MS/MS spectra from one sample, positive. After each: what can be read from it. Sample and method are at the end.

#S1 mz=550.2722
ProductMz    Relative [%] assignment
200.140      100          C9H18N3O2+
126.055      55           C6H8NO2+
228.134      48           C10H18N3O3+
204.087      23           C8H14NO5+
183.114      14           C9H15N2O2+
155.119      13           C8H15N2O+
201.144      11
120.065      9            C4H10NO3+
271.128      9
313.139      9
138.055      8            C7H8NO2+
243.134      8            C11H19N2O4+
229.136      8
347.193      7            C14H27N4O6+
270.146      7            C12H20N3O4+
86.096       7            C5H12N+
403.220      7
186.079      7
84.043       6
168.065      6            C8H10NO3+
141.103      5            C7H13N2O+
127.057      5
330.162      4            C9H24N5O8+
329.179      4
171.076      4
233.151      4
144.065      4
205.087      4
Identity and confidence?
Likely formula C22H39N5O11 ([M+H]+, ion C22H40N5O11+). Estimated probability 0.99. Retention time: 0.5 min.
Structure candidates for C22H39N5O11 [M+H]+, most likely first: CC(=O)NC1C(OC(C)C(NC(=O)C(CC(C)C)NC(=O)C(N)CC(N)=O)C(=O)O)OC(CO)C(O)C1O (in silico) 7%; CC(=O)NC1C(NC(=O)CC(N)C(=O)NC(CC(C)C)C(=O)NC(C(=O)O)C(C)O)OC(CO)C(O)C1O (in silico) 7%; CCC(C)C(NC(=O)C(N)CC(N)=O)C(=O)NC(C(=O)O)C(C)OC1OC(CO)C(O)C(O)C1NC(C)=O (in silico) 3%; something else 83%

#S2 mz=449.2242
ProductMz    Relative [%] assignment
126.055      100          C6H8NO2+
212.092      65           C10H14NO4+
187.108      51           C8H15N2O3+
166.088      50
141.102      37           C7H13N2O+
229.117      35
246.145      22           C10H20N3O4+
138.054      18           C5H6N4O+•
204.086      16           C8H14NO5+
200.141      15           C9H18N3O2+
186.077      12           C8H12NO4+
84.045       12           C4H6NO+
86.098       9
213.093      8
144.065      8            C6H10NO3+
130.050      8            C5H8NO3+
110.071      8            C5H8N3+
159.077      7            C6H11N2O3+
132.066      7            C5H10NO3+
169.100      6
132.103      6            C6H14NO2+
98.024       6            C4H4NO2+
127.058      6
110.024      6            C5H4NO2+
188.108      6            C12H14NO+
143.117      6
228.134      5            C10H18N3O3+
230.120      5
217.078      5
116.070      5
187.073      5
216.101      5
294.146      5
125.073      5
205.093      5            C6H13N4O4+
201.092      5            C13H13O2+
Which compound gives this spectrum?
Likely formula C18H32N4O9 ([M+H]+, ion C18H33N4O9+). Estimated probability 0.99. Retention time: 0.6 min.
Structure candidates for C18H32N4O9 [M+H]+, most likely first: CC(=O)NC1C(NC(=O)CC(N)C(=O)NC(CC(C)C)C(=O)O)OC(CO)C(O)C1O (in silico) 12%; CCC(C)C(NC(=O)C(N)CC(=O)NC1OC(CO)C(O)C(O)C1NC(C)=O)C(=O)O (in silico) 5%; something else 83%

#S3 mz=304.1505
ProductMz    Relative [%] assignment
86.097       100          C5H12N+
201.123      87           C9H17N2O3+
155.118      28           C8H15N2O+
258.062      13
128.002      12
146.013      12
202.127      11
276.077      11
132.063      8
86.061       8            C4H8NO+
84.081       8            C5H10N+
160.042      8
184.097      7            C9H14NO3+
114.038      7
187.147      7
189.071      7
138.096      7
151.042      6
200.061      6
116.039      6
142.035      6            C2H8NO6+
143.117      6
189.122      5
128.108      5
96.046       5
218.070      5
120.080      4
121.065      4            C8H9O+
74.020       4
98.061       4
217.031      4
114.092      4
107.050      4
196.067      4
What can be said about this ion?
Ion formula C12H22N3O6+; adduct and structure open. Estimated probability 0.93. Retention time: 0.6 min.
Structure candidates for C12H21N3O6 [M+H]+, most likely first: Gly-Ile-Asp, CCC(C)C(NC(=O)CN)C(=O)NC(CC(=O)O)C(=O)O 7%; Asp-Ile-Gly, CCC(C)C(NC(=O)C(N)CC(=O)O)C(=O)NCC(=O)O 6%; Asp-Leu-Gly, CC(C)CC(NC(=O)C(N)CC(=O)O)C(=O)NCC(=O)O 4%; something else 83%

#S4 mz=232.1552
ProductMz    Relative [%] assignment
85.029       100          C4H5O2+
86.096       40           C5H12N+
69.070       13           C5H9+
144.102      12           C7H14NO2+
129.078      6
84.960       6
86.034       6
232.155      5            precursor
87.101       5
163.061      5
70.071       4
136.088      4
71.069       3
What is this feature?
Ion formula C11H22NO4+; adduct and structure open. Class: Fatty Acyls. Estimated probability 1.00. Retention time: 0.7 min.

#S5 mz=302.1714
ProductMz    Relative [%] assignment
132.066      100          C5H10NO3+
86.097       88           C5H12N+
143.118      68           C7H15N2O+
86.061       30           C4H8NO+
142.034      14
132.102      10           C6H14NO2+
160.040      9            C9H6NO2+
114.054      9
136.077      9            C8H10NO+
84.082       6            C5H10N+
130.086      6            C6H12NO2+
151.101      6
107.048      6
133.068      5
143.091      5
139.038      5
151.054      5            C12H7+
145.059      5
70.067       5
171.110      5
116.075      5
156.101      5
189.123      4            C8H17N2O3+
129.102      4            C6H13N2O+
Annotation?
Likely formula C13H23N3O5 ([M+H]+, ion C13H24N3O5+). Estimated probability 0.96. Retention time: 0.8 min.
Structure candidates for C13H23N3O5 [M+H]+, most likely first: CC(C)CC(NC(=O)CN)C(=O)N1CC(O)CC1C(=O)O 20%; CCC(C)C(NC(=O)CN)C(=O)N1CC(O)CC1C(=O)O (in silico) 6%; something else 74%

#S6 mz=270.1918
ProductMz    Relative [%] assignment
211.145      100          C11H19N2O2+
183.150      97           C10H19N2O+
98.059       22
270.195      14           precursor
141.102      12           C7H13N2O+
129.103      9            C6H13N2O+
212.151      9            C9H18N5O+
70.064       9            C4H8N+
138.128      8            C9H16N+
166.124      8            C10H16NO+
237.144      5
72.082       5            C4H10N+
Annotation?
Likely formula C12H23N5O2 ([M+H]+, ion C12H24N5O2+). Class: Carboxylic acids and derivatives. Estimated probability 0.96. Retention time: 0.8 min.
Structure candidates for C12H23N5O2 [M+H]+, most likely first: cyclo(L-Leu-Arg), CC(C)CC1NC(=O)C(CCCNC(=N)N)NC1=O 44%; CCC(C)C1NC(=O)C(CCCNC(=N)N)NC1=O (in silico) 7%; something else 49%

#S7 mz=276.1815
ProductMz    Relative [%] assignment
85.029       100          C4H5O2+
276.181      31           precursor
144.102      17           C7H14NO2+
114.038      12
145.049      11
217.110      10
132.045      8            C8H6NO+
129.100      7
156.077      5
144.063      5
86.032       5
199.095      5
Which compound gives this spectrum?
[M+H]+ of CAR 6:0;O, C13H25NO5 (rule-based lipid annotation). Retention time: 0.9 min.

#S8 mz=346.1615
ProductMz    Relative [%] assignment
114.092      100          C6H12NO+
72.081       39           C4H10N+
170.045      39           C7H8NO4+
142.086      36           C7H12NO2+
205.083      32           C7H13N2O5+
124.039      32           C6H6NO2+
88.040       27           C3H6NO2+
145.061      21           C5H9N2O3+
159.077      13           C6H11N2O3+
187.073      10           C7H11N2O4+
118.087      8            C5H12NO2+
90.055       7            C3H8NO2+
99.055       6            C4H7N2O+
115.095      6
86.096       6            C5H12N+
73.083       6
169.063      5
229.120      5            C10H17N2O4+
141.067      5            C6H9N2O2+
183.113      5            C9H15N2O2+
201.126      4
70.031       4
171.050      4
146.065      4
127.052      4
142.054      4
152.040      3
125.040      3
130.087      3
102.038      3
143.120      3
249.038      3
Annotation?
Likely formula C14H23N3O7 ([M+H]+, ion C14H24N3O7+). Estimated probability 0.98. Retention time: 1.5 min.
Structure candidates for C14H23N3O7 [M+H]+, most likely first: CC(=O)NC(C(=O)NC(CC(=O)O)C(=O)NC(C)C(=O)O)C(C)C (in silico) 22%; CC(=O)NC(C(=O)NC(C)C(=O)NC(CC(=O)O)C(=O)O)C(C)C 3%; something else 75%

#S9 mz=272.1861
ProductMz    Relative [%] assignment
85.029       100          C4H5O2+
272.187      23           precursor
213.111      20
83.087       13
144.102      12           C7H14NO2+
128.054      6
102.093      6
174.056      5
129.091      4            C7H13O2+
175.088      4
110.072      4
93.068       3
120.085      3
86.032       3
111.083      3
130.068      3
201.101      3
What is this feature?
CAR 7:1, C14H25NO4, [M+H]+; acylcarnitine by its class-specific fragments. Retention time: 3.0 min.

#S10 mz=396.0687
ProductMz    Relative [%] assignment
182.064      100          C9H12NOS+
150.092      40           C9H12NO+
316.112      39           C16H18N3O2S+
120.081      36           C8H10N+
151.099      17           C9H13NO+•
283.134      15
135.057      14
183.068      13
136.076      8            C8H10NO+
317.113      7
168.102      7            C9H14NO2+
396.068      6            precursor
93.072       5
121.086      4
284.136      4
What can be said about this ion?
Likely formula C16H17N3O5S2 ([M+H]+, ion C16H18N3O5S2+). Estimated probability 0.97. Retention time: 3.0 min.
Structure candidates for C16H17N3O5S2 [M+H]+, most likely first: COc1c(C)cnc(CSc2nc3ccc(OS(=O)(=O)O)cc3[nH]2)c1C (in silico) 22%; something else 78%

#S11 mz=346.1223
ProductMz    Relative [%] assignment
182.063      100          C9H12NOS+
165.066      59           C8H9N2O2+
150.091      48           C9H12NO+
151.099      41           C9H13NO+•
120.081      35           C8H10N+
136.077      31           C8H10NO+
346.122      21           precursor
313.140      13
183.066      13
121.088      11           C8H11N+•
150.043      10           C7H6N2O2+•
298.119      10           C16H16N3O3+
86.097       8            C5H12N+
168.104      6
152.104      6
93.070       5            C7H9+
166.071      5
196.029      4
184.059      4
181.008      4
147.082      4
197.040      4
91.054       4
166.034      3
122.094      3
119.086      3
187.142      3
Annotation?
Ion formula C17H20N3O3S+; adduct and structure open. Estimated probability 1.00. Retention time: 3.1 min.

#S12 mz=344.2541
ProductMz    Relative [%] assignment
86.097       100          C5H12N+
185.165      23           C10H21N2O+
72.081       22           C4H10N+
199.180      20
187.144      12           C9H19N2O2+
198.061      10
254.120      9
182.063      9
123.082      8
101.070      8
165.092      7            C10H13O2+
87.099       7
84.082       7            C5H10N+
70.066       6            C4H8N+
110.072      6            C5H8N3+
137.095      6
145.026      6            C4H5N2O4+
245.182      6
119.085      6
136.076      6            C8H10NO+
151.097      6            C6H15O4+
235.116      6
150.093      6
107.050      6
173.131      5
121.087      5            C5H13O3+
147.080      5            C10H11O+
183.114      5            C9H15N2O2+
199.098      5            C10H15O4+
239.093      5
132.082      5            C9H10N+
145.101      5            C11H13+
212.097      4
265.088      4
342.121      4
342.194      4
Annotation?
Ion formula C17H34N3O4+; adduct and structure open. Estimated probability 0.94. Retention time: 3.2 min.
Structure candidates for C17H33N3O4 [M+H]+, most likely first: Leu-Ile-Val, CCC(C)C(NC(=O)C(N)CC(C)C)C(=O)NC(C(=O)O)C(C)C 8%; Ile-Ile-Val, CCC(C)C(N)C(=O)NC(C(=O)NC(C(=O)O)C(C)C)C(C)CC 8%; Leu-Val-Ile, CCC(C)C(NC(=O)C(NC(=O)C(N)CC(C)C)C(C)C)C(=O)O 7%; something else 77%

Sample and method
Source: Acinonyx jubatus
Acquired on: maXis
Preparation in this study: Fecal samples dried, extracted with cold 50% methanol, homogenized and centrifuged. UHPLC with a Kinetex C18 column, water/acetonitrile with 0.1% formic acid gradient, Bruker maXis Q-TOF, positive mode data-dependent MS/MS.
Study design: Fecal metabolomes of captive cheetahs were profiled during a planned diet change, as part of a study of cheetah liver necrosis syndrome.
Method: C18 UHPLC, maXis Q-TOF, positive mode
Material: feces
Extract: 50% methanol
Treatment: beef-only diet
Data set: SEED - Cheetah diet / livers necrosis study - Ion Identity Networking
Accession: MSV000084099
